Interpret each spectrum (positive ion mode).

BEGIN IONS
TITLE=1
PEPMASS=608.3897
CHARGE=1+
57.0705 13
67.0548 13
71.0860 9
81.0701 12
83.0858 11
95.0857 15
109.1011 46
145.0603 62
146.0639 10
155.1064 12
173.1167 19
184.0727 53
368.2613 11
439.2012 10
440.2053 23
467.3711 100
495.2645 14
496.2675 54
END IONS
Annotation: Ion formula C30H59NO9P+; adduct and structure open. RT 1534 s.
Fragment ions: 496.2675 C22H43NO9P+ | 467.3711 C28H51O5+ | 440.2053 C18H35NO9P+ | 184.0727 C5H15NO4P+ | 173.1167 C9H17O3+ | 155.1064 C9H15O2+ | 109.1011 C8H13+ | 95.0857 C7H11+ | 83.0858 C6H11+ | 81.0701 C6H9+ | 71.0860 C5H11+ | 67.0548 C5H7+ | 57.0705 C4H9+

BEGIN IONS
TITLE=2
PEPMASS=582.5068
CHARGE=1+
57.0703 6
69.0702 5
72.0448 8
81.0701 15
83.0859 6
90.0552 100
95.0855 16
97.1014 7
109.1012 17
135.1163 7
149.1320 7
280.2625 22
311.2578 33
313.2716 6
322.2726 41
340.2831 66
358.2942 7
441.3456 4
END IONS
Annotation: Ion formula C35H68NO5+; adduct and structure open. RT 1535 s.
Fragment ions: 358.2942 C20H40NO4+ | 340.2831 C20H38NO3+ | 322.2726 C20H36NO2+ | 311.2578 C19H35O3+ | 280.2625 C18H34NO+ | 149.1320 C11H17+ | 135.1163 C10H15+ | 109.1012 C8H13+ | 97.1014 C7H13+ | 95.0855 C7H11+ | 90.0552 C3H8NO2+ | 83.0859 C6H11+ | 81.0701 C6H9+ | 72.0448 C3H6NO+ | 69.0702 C5H9+ | 57.0703 C4H9+

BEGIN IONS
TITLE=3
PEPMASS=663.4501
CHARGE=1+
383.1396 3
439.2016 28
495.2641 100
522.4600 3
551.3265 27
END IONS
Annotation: [M+H]+ of Tris(2,4-di-tert-butylphenyl)phosphate (C42H63O4P); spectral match. CC(C)(C)c1ccc(OP(=O)(Oc2ccc(C(C)(C)C)cc2C(C)(C)C)Oc2ccc(C(C)(C)C)cc2C(C)(C)C)c(C(C)(C)C)c1. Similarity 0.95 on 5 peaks. RT 1536 s.
Fragment ions: 551.3265 C34H48O4P+ | 495.2641 C30H40O4P+ | 439.2016 C26H32O4P+ | 383.1396 C22H24O4P+

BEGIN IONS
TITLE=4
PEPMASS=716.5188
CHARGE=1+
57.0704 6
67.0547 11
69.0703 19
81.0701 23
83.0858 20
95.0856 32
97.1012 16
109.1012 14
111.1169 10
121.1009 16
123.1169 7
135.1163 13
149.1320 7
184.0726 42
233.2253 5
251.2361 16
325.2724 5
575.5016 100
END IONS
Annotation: Ion formula C39H75NO8P+; adduct and structure open. RT 1536 s.
Fragment ions: 575.5016 C37H67O4+ | 325.2724 C20H37O3+ | 251.2361 C17H31O+ | 233.2253 C17H29+ | 184.0726 C5H15NO4P+ | 149.1320 C11H17+ | 135.1163 C10H15+ | 121.1009 C9H13+ | 111.1169 C8H15+ | 109.1012 C8H13+ | 97.1012 C7H13+ | 95.0856 C7H11+ | 83.0858 C6H11+ | 81.0701 C6H9+ | 69.0703 C5H9+ | 67.0547 C5H7+ | 57.0704 C4H9+

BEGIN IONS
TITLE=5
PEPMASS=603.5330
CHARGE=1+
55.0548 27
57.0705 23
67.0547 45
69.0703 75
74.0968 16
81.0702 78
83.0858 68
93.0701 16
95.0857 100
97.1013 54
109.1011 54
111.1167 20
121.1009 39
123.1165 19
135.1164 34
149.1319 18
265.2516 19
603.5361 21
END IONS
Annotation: Ion C39H71O4+, likely [M+H-H2O]+ of C39H72O5; structure open. Likely class: Glycerolipids. RT 1536 s.
Fragment ions: 603.5361 precursor | 265.2516 C18H33O+ | 149.1319 C11H17+ | 135.1164 C10H15+ | 121.1009 C9H13+ | 111.1167 C8H15+ | 109.1011 C8H13+ | 97.1013 C7H13+ | 95.0857 C7H11+ | 93.0701 C7H9+ | 83.0858 C6H11+ | 81.0702 C6H9+ | 69.0703 C5H9+ | 67.0547 C5H7+ | 57.0705 C4H9+ | 55.0548 C4H7+

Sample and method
Organism or sample type: Roseibacterium elongatum
Acquired on: Q Exactive Plus
Preparation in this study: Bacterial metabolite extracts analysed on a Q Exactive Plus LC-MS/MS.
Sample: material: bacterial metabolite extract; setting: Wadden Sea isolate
Dataset: microbeMASST submission MPI Bremen
Accession: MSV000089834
